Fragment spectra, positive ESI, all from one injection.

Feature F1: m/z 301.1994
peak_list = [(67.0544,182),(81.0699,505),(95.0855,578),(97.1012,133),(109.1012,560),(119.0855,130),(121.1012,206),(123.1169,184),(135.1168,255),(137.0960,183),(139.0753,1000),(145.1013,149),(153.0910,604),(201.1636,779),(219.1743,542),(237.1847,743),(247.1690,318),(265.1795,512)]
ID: Fragment formulas: 237.1847 C15H25O2+, 201.1636 C15H21+, 153.0910 C9H13O2+, 139.0753 C8H11O2+. Ion C16H29O5+, likely [M+H]+ of C16H28O5; structure open. (p = 0.98). It comes off at 5.1 min.
Possible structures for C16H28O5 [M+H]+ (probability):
  O=C(O)CCCCCCCC(=O)CCCCCCC(=O)O (in silico) (11%)
  none of these (89%)

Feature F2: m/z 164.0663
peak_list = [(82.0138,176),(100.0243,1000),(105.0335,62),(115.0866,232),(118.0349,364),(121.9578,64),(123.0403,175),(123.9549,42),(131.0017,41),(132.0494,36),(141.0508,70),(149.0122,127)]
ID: No confident match or formula. It comes off at 5.5 min.

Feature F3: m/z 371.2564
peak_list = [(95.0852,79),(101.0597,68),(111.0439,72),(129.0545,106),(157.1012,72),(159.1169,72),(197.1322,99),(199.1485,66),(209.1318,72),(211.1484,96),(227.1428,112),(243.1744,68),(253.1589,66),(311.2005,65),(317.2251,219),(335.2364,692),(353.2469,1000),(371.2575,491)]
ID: Fragments: 353.2469 C24H33O2+, 335.2364 C24H31O+, 317.2251 C24H29+, 227.1428 C16H19O+, 211.1484 C16H19+, 197.1322 C15H17+. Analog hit: 12-Ketolithocholic acid | CC(CCC(=O)O)C1CCC2C3CCC4CC(O)CCC4(C)C3CC(=O)C12C | [M+H-H2O]+ | delta -2.0157 | -H2. That gives C24H35O3+. The link is tentative. It comes off at 5.2 min.

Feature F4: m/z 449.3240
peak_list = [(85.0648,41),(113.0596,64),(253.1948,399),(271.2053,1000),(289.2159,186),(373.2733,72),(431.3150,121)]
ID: Main product ions: 431.3150 C27H43O4+, 373.2733 C24H37O3+, 289.2159 C19H29O2+, 271.2053 C19H27O+. Ion formula C27H45O5+; adduct and structure open. Likely class: Steroids and steroid derivatives. (p = 1.00). It comes off at 5.4 min.

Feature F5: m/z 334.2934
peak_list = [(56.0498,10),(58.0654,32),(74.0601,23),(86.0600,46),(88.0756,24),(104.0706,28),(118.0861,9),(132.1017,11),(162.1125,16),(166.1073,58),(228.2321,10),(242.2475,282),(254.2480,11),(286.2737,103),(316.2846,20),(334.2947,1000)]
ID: Peaks explained: 286.2737 C17H36NO2+, 242.2475 C15H32NO+, 166.1073 C6H16NO4+. Ion formula C18H40NO4+; adduct and structure open. (p = 0.99). It comes off at 5.3 min.

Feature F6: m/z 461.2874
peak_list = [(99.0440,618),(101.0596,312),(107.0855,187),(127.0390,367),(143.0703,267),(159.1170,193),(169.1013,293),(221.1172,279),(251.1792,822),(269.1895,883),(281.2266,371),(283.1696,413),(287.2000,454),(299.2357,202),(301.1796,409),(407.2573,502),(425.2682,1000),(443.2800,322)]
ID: Main product ions: 425.2682 C27H37O4+, 269.1895 C19H25O+, 251.1792 C19H23+, 99.0440 C5H7O2+. Ion formula C27H41O6+; adduct and structure open. (p = 0.94). It comes off at 5.4 min.

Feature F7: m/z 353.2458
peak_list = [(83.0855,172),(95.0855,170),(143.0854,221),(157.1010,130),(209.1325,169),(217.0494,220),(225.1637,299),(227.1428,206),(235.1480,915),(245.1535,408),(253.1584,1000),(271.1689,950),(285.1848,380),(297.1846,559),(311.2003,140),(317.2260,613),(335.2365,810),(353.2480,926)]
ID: Assigned ions: 335.2365 C24H31O+, 271.1689 C18H23O2+, 253.1584 C18H21O+, 235.1480 C18H19+. Ion formula C24H33O2+; adduct and structure open. (p = 0.99). It comes off at 5.2 min.

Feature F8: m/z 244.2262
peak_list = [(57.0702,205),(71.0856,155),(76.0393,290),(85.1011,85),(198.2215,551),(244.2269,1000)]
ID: Neutral losses: CH2O2 (formic acid (or H2O + CO)) to 198.2215. C14H29NO2, [M+H]+, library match (level 2). SMILES CCCCCCCCCCCCNCC(=O)O Chain, branch and double-bond positions are not determined. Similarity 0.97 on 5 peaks. It comes off at 5.5 min.

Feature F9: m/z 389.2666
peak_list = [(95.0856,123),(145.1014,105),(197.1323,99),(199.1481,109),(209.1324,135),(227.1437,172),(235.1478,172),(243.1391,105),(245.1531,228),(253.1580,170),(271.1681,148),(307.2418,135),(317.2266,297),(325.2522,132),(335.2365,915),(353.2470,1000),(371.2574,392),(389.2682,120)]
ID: Fragment formulas: 371.2574 C24H35O3+, 353.2470 C24H33O2+, 335.2365 C24H31O+, 317.2266 C24H29+. Ion formula C24H37O4+; adduct and structure open. (p = 1.00). It comes off at 5.2 min.

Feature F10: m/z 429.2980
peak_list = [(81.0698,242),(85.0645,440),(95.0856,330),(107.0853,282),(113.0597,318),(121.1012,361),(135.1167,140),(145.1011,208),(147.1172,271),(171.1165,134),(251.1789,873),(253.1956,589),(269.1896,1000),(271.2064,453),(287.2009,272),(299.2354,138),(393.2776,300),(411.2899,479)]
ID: Not annotated. It comes off at 5.1 min.

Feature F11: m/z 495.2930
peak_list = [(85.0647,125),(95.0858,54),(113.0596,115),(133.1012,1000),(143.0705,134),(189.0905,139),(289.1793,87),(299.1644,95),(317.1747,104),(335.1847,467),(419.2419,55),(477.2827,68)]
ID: Fragment formulas: 335.1847 C19H27O5+, 189.0905 C12H13O2+, 143.0705 C7H11O3+, 133.1012 C10H13+. Ion formula C27H43O8+; adduct and structure open. (p = 0.94). It comes off at 5.4 min.

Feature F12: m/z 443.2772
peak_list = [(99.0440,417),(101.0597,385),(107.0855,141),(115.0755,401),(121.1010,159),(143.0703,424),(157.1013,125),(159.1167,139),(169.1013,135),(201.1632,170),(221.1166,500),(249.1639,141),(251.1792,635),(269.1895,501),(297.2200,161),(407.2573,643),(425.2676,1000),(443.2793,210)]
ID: Fragment formulas: 425.2676 C27H37O4+, 407.2573 C27H35O3+, 269.1895 C19H25O+, 251.1792 C19H23+. Ion formula C27H39O5+; adduct and structure open. Likely class: Steroids and steroid derivatives. (p = 1.00). It comes off at 5.4 min.

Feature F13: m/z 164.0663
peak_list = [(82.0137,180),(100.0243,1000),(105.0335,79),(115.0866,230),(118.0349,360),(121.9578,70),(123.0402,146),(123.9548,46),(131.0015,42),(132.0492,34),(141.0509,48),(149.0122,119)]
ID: Unknown. It comes off at 5.1 min.

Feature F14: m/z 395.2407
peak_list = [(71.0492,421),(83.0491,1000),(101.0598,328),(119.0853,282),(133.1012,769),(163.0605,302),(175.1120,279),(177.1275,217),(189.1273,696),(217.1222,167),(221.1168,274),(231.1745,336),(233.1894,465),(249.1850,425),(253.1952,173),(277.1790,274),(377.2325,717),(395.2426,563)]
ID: Peaks explained: 377.2325 C22H33O5+, 249.1850 C16H25O2+, 233.1894 C16H25O+, 189.1273 C13H17O+, 133.1012 C10H13+, 83.0491 C5H7O+. Ion formula C22H35O6+; adduct and structure open. (p = 0.97). It comes off at 5.4 min.

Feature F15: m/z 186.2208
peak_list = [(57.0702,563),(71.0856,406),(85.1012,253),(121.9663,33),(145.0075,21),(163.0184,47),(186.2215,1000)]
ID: Fragment formulas: 85.1012 C6H13+, 71.0856 C5H11+, 57.0702 C4H9+. Ion formula C12H28N+; adduct and structure open. (p = 1.00). It comes off at 5.4 min.

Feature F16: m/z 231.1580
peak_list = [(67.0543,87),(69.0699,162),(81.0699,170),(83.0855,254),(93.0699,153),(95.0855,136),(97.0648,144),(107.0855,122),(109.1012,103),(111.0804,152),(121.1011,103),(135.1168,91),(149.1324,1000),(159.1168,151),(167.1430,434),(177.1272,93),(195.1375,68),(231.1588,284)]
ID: Peaks explained: 167.1430 C11H19O+, 149.1324 C11H17+. Ion C12H23O4+, likely [M+H]+ of C12H22O4; structure open. (p = 0.98). It comes off at 5.1 min.
Possible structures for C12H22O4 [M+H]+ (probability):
  Dodecanedioic acid, O=C(O)CCCCCCCCCCC(=O)O (40%)
  none of these (60%)

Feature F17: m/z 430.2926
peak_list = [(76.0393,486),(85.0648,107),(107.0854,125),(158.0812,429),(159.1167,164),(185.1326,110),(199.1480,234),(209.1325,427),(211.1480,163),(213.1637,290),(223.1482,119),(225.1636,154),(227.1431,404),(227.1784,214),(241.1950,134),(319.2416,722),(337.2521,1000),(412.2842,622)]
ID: Neutral formula C26H43NO6 ([M+H-2H2O]+); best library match glycocholic acid, SMILES CC(CCC(=O)NCC(=O)O)C1CCC2C3C(O)CC4CC(O)CCC4(C)C3CC(O)C12C. It comes off at 5.0 min.

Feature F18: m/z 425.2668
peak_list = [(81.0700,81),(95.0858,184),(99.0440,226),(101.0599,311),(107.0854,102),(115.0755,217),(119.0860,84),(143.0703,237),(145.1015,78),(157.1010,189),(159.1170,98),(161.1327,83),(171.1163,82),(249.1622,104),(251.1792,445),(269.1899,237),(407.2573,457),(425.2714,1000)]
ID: Unknown. It comes off at 5.4 min.

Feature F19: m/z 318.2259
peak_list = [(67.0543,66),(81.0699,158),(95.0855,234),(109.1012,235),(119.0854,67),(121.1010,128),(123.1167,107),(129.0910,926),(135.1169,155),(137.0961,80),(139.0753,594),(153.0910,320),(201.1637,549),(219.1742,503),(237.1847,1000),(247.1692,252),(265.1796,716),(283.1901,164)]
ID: Assigned ions: 265.1796 C16H25O3+, 237.1847 C15H25O2+, 129.0910 C7H13O2+. Tentative composition C16H32NO5+. (p = 0.82). It comes off at 5.1 min.

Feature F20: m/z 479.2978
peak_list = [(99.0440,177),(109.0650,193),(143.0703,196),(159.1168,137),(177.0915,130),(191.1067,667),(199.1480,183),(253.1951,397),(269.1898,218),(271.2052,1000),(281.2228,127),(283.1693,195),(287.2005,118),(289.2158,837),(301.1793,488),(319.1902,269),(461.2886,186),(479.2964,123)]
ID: Ion formula C27H43O7+; adduct and structure open. (p = 0.94). It comes off at 5.1 min.

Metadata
Organism: Ovis aries
Acquired on: Q Exactive
Study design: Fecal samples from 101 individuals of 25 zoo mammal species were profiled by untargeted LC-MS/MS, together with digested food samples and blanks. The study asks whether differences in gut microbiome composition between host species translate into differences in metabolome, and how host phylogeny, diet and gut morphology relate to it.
Extract: 50% methanol
Method: LC-MS/MS, Q Exactive, DDA
Material: feces
Title: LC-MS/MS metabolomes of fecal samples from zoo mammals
